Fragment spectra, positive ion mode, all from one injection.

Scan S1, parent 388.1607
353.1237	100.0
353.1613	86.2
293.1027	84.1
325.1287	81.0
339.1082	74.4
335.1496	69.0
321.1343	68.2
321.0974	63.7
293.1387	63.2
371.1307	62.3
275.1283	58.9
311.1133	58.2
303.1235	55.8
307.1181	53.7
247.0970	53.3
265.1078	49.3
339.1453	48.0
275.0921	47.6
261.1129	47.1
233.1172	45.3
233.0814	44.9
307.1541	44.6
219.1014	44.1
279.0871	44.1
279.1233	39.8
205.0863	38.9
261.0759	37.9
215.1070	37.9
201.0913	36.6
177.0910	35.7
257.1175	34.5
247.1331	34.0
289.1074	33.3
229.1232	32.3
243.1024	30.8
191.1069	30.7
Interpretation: Ion C17H26NO9+, likely [M+NH4]+ of C17H22O9; structure open. Class: Prenol lipids. Estimated probability 0.97. It comes off at 5.5 min.
Fragment ions: 353.1237 = C17H21O8+; 339.1082 = C16H19O8+; 325.1287 = C16H21O7+; 321.0974 = C16H17O7+; 311.1133 = C15H19O7+; 307.1181 = C16H19O6+; 293.1387 = C16H21O5+; 293.1027 = C15H17O6+; 289.1074 = C16H17O5+; 279.1233 = C15H19O5+; 279.0871 = C14H15O6+; 275.1283 = C16H19O4+; 275.0921 = C15H15O5+; 265.1078 = C14H17O5+; 261.1129 = C15H17O4+; 261.0759 = C14H13O5+; 257.1175 = C16H17O3+; 247.1331 = C15H19O3+; 247.0970 = C14H15O4+; 243.1024 = C15H15O3+; 233.1172 = C14H17O3+; 229.1232 = C15H17O2+; 219.1014 = C13H15O3+; 215.1070 = C14H15O2+; 205.0863 = C12H13O3+; 201.0913 = C13H13O2+; 191.1069 = C12H15O2+; 177.0910 = C11H13O2+

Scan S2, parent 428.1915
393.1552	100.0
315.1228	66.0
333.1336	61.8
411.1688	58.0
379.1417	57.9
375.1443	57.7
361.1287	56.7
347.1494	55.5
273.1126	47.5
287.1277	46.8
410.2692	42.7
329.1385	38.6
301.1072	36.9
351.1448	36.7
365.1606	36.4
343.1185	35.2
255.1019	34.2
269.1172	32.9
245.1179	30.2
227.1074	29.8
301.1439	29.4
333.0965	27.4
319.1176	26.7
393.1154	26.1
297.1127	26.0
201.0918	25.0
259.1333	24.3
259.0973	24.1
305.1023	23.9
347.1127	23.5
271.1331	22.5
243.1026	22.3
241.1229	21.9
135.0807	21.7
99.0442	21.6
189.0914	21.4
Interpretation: Ion C20H30NO9+, likely [M+NH4]+ of C20H26O9; structure open. Estimated probability 0.97. It comes off at 5.5 min.
Fragment ions: 393.1552 = C20H25O8+; 375.1443 = C20H23O7+; 365.1606 = C19H25O7+; 361.1287 = C19H21O7+; 351.1448 = C18H23O7+; 347.1494 = C19H23O6+; 347.1127 = C18H19O7+; 343.1185 = C19H19O6+; 333.1336 = C18H21O6+; 333.0965 = C17H17O7+; 329.1385 = C19H21O5+; 319.1176 = C17H19O6+; 315.1228 = C18H19O5+; 301.1439 = C18H21O4+; 301.1072 = C17H17O5+; 297.1127 = C18H17O4+; 287.1277 = C17H19O4+; 271.1331 = C17H19O3+; 269.1172 = C17H17O3+; 259.1333 = C16H19O3+; 245.1179 = C15H17O3+; 227.1074 = C15H15O2+; 201.0918 = C13H13O2+; 189.0914 = C12H13O2+; 135.0807 = C9H11O+; 99.0442 = C5H7O2+

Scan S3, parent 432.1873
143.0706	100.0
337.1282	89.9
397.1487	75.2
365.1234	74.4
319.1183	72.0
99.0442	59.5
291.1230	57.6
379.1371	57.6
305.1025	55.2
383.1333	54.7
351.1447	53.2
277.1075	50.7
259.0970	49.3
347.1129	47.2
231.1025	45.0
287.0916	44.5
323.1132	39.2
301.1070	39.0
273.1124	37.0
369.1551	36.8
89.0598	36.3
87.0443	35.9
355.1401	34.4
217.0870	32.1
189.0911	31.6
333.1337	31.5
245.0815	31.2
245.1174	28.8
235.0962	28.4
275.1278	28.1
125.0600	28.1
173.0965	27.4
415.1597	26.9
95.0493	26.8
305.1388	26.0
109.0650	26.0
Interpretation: Ion C19H30NO10+, likely [M+NH4]+ of C19H26O10; structure open. Estimated probability 0.90. It comes off at 5.4 min.
Fragment ions: 415.1597 = C19H27O10+; 397.1487 = C19H25O9+; 383.1333 = C18H23O9+; 369.1551 = C18H25O8+; 365.1234 = C18H21O8+; 355.1401 = C17H23O8+; 351.1447 = C18H23O7+; 347.1129 = C18H19O7+; 337.1282 = C17H21O7+; 333.1337 = C18H21O6+; 323.1132 = C16H19O7+; 319.1183 = C17H19O6+; 305.1388 = C17H21O5+; 305.1025 = C16H17O6+; 301.1070 = C17H17O5+; 291.1230 = C16H19O5+; 287.0916 = C16H15O5+; 275.1278 = C16H19O4+; 273.1124 = C16H17O4+; 235.0962 = C13H15O4+; 231.1025 = C14H15O3+; 217.0870 = C13H13O3+; 189.0911 = C12H13O2+; 173.0965 = C12H13O+; 143.0706 = C7H11O3+; 125.0600 = C7H9O2+; 109.0650 = C7H9O+; 99.0442 = C5H7O2+; 95.0493 = C6H7O+; 89.0598 = C4H9O2+; 87.0443 = C4H7O2+

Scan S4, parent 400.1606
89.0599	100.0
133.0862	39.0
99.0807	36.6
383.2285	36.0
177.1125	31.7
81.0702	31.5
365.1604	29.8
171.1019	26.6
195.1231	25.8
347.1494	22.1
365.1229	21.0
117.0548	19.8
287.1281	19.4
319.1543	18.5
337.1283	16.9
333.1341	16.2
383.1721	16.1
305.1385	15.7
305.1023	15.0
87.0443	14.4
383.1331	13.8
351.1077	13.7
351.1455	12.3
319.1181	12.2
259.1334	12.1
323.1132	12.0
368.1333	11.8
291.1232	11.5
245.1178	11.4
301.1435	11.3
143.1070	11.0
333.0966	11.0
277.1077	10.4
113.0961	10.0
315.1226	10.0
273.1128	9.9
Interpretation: Ion C18H26NO9+, likely [M+NH4]+ of C18H22O9; structure open. Estimated probability 0.95. It comes off at 5.4 min.
Fragment ions: 383.1331 = C18H23O9+; 368.1333 = C17H22NO8+; 365.1229 = C18H21O8+; 351.1077 = C17H19O8+; 337.1283 = C17H21O7+; 333.0966 = C17H17O7+; 323.1132 = C16H19O7+; 319.1181 = C17H19O6+; 305.1385 = C17H21O5+; 305.1023 = C16H17O6+; 291.1232 = C16H19O5+; 287.1281 = C17H19O4+; 277.1077 = C15H17O5+; 273.1128 = C16H17O4+; 259.1334 = C16H19O3+; 245.1178 = C15H17O3+; 195.1231 = C8H19O5+; 177.1125 = C8H17O4+; 171.1019 = C9H15O3+; 143.1070 = C8H15O2+; 133.0862 = C6H13O3+; 117.0548 = C5H9O3+; 113.0961 = C7H13O+; 99.0807 = C6H11O+; 89.0599 = C4H9O2+; 87.0443 = C4H7O2+; 81.0702 = C6H9+

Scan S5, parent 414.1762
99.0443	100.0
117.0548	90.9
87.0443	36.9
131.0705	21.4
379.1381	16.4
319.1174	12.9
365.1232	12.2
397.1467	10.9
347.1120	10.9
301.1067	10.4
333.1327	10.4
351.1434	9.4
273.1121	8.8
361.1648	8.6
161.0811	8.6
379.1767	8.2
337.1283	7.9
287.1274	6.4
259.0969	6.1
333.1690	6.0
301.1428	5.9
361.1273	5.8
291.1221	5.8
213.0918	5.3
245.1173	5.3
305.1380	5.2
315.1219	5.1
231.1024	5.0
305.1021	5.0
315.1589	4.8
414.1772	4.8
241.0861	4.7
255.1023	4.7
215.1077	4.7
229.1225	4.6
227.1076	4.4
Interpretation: Ion C19H28NO9+, likely [M+NH4]+ of C19H24O9; structure open. Estimated probability 0.89. It comes off at 5.4 min.
Fragment ions: 414.1772 = C19H28NO9+ precursor; 379.1381 = C19H23O8+; 365.1232 = C18H21O8+; 361.1273 = C19H21O7+; 351.1434 = C18H23O7+; 347.1120 = C18H19O7+; 337.1283 = C17H21O7+; 333.1327 = C18H21O6+; 319.1174 = C17H19O6+; 315.1219 = C18H19O5+; 305.1380 = C17H21O5+; 305.1021 = C16H17O6+; 301.1428 = C18H21O4+; 301.1067 = C17H17O5+; 291.1221 = C16H19O5+; 287.1274 = C17H19O4+; 273.1121 = C16H17O4+; 255.1023 = C16H15O3+; 245.1173 = C15H17O3+; 231.1024 = C14H15O3+; 229.1225 = C15H17O2+; 227.1076 = C15H15O2+; 215.1077 = C14H15O2+; 213.0918 = C14H13O2+; 161.0811 = C7H13O4+; 131.0705 = C6H11O3+; 117.0548 = C5H9O3+; 99.0443 = C5H7O2+; 87.0443 = C4H7O2+

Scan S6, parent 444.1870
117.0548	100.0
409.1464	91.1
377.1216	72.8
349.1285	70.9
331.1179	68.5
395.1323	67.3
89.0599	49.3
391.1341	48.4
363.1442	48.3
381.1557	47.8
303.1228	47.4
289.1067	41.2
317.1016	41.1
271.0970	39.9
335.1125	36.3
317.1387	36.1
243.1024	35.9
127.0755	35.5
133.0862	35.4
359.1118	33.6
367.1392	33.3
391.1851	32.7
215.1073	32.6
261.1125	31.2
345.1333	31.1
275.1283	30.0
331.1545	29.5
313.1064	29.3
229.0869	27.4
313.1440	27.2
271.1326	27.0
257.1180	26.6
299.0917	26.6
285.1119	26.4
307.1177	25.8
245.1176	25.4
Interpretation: Ion formula C20H30NO10+; adduct and structure open. Estimated probability 1.00. It comes off at 5.5 min.
Fragment ions: 391.1851 = C17H29NO9+•; 381.1557 = C19H25O8+; 367.1392 = C18H23O8+; 363.1442 = C19H23O7+; 359.1118 = C19H19O7+; 349.1285 = C18H21O7+; 345.1333 = C19H21O6+; 335.1125 = C17H19O7+; 331.1545 = C19H23O5+; 331.1179 = C18H19O6+; 317.1387 = C18H21O5+; 317.1016 = C17H17O6+; 313.1440 = C19H21O4+; 313.1064 = C18H17O5+; 307.1177 = C16H19O6+; 303.1228 = C17H19O5+; 299.0917 = C17H15O5+; 285.1119 = C17H17O4+; 275.1283 = C16H19O4+; 271.1326 = C17H19O3+; 261.1125 = C15H17O4+; 245.1176 = C15H17O3+; 243.1024 = C15H15O3+; 229.0869 = C14H13O3+; 215.1073 = C14H15O2+; 133.0862 = C6H13O3+; 127.0755 = C7H11O2+; 117.0548 = C5H9O3+; 89.0599 = C4H9O2+

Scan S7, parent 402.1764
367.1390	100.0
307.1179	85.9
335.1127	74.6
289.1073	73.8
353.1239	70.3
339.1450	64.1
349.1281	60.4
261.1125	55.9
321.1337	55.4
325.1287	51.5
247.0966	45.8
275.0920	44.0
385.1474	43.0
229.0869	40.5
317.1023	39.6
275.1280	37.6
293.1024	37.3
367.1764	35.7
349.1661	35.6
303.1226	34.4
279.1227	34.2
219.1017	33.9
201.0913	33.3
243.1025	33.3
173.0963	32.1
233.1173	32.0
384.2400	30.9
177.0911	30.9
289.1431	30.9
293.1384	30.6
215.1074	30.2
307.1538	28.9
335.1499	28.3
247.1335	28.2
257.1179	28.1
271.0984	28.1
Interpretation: Ion C18H28NO9+, likely [M+NH4]+ of C18H24O9; structure open. Estimated probability 0.98. It comes off at 5.4 min.
Fragment ions: 367.1390 = C18H23O8+; 353.1239 = C17H21O8+; 349.1281 = C18H21O7+; 339.1450 = C17H23O7+; 335.1127 = C17H19O7+; 325.1287 = C16H21O7+; 321.1337 = C17H21O6+; 317.1023 = C17H17O6+; 307.1538 = C17H23O5+; 307.1179 = C16H19O6+; 303.1226 = C17H19O5+; 293.1384 = C16H21O5+; 293.1024 = C15H17O6+; 289.1431 = C17H21O4+; 289.1073 = C16H17O5+; 279.1227 = C15H19O5+; 275.1280 = C16H19O4+; 275.0920 = C15H15O5+; 261.1125 = C15H17O4+; 257.1179 = C16H17O3+; 247.1335 = C15H19O3+; 243.1025 = C15H15O3+; 233.1173 = C14H17O3+; 219.1017 = C13H15O3+; 215.1074 = C14H15O2+; 201.0913 = C13H13O2+; 177.0911 = C11H13O2+; 173.0963 = C12H13O+

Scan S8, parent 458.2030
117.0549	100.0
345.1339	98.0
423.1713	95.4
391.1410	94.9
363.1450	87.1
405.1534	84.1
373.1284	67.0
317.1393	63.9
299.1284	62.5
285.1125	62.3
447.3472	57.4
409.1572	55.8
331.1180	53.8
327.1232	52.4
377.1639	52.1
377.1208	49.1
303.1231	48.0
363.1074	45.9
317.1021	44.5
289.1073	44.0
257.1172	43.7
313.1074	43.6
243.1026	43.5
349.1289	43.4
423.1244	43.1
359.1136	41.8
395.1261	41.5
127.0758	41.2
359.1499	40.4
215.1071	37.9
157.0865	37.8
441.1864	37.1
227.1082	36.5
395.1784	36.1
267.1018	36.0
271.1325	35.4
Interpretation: Ion formula C21H32NO10+; adduct and structure open. Estimated probability 0.99. It comes off at 5.4 min.
Fragment ions: 405.1534 = C21H25O8+; 373.1284 = C20H21O7+; 363.1450 = C19H23O7+; 363.1074 = C18H19O8+; 359.1499 = C20H23O6+; 359.1136 = C19H19O7+; 349.1289 = C18H21O7+; 345.1339 = C19H21O6+; 331.1180 = C18H19O6+; 327.1232 = C19H19O5+; 317.1393 = C18H21O5+; 313.1074 = C18H17O5+; 299.1284 = C18H19O4+; 243.1026 = C15H15O3+; 215.1071 = C14H15O2+; 157.0865 = C8H13O3+; 127.0758 = C7H11O2+; 117.0549 = C5H9O3+

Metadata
Study organism: Coral reef
Sample: setting: coral reef, Mo'orea (mesocosm incubation); material: seawater exudate (dissolved organic matter)
Dataset: IIN - Coral Reef Metabolites Moorea
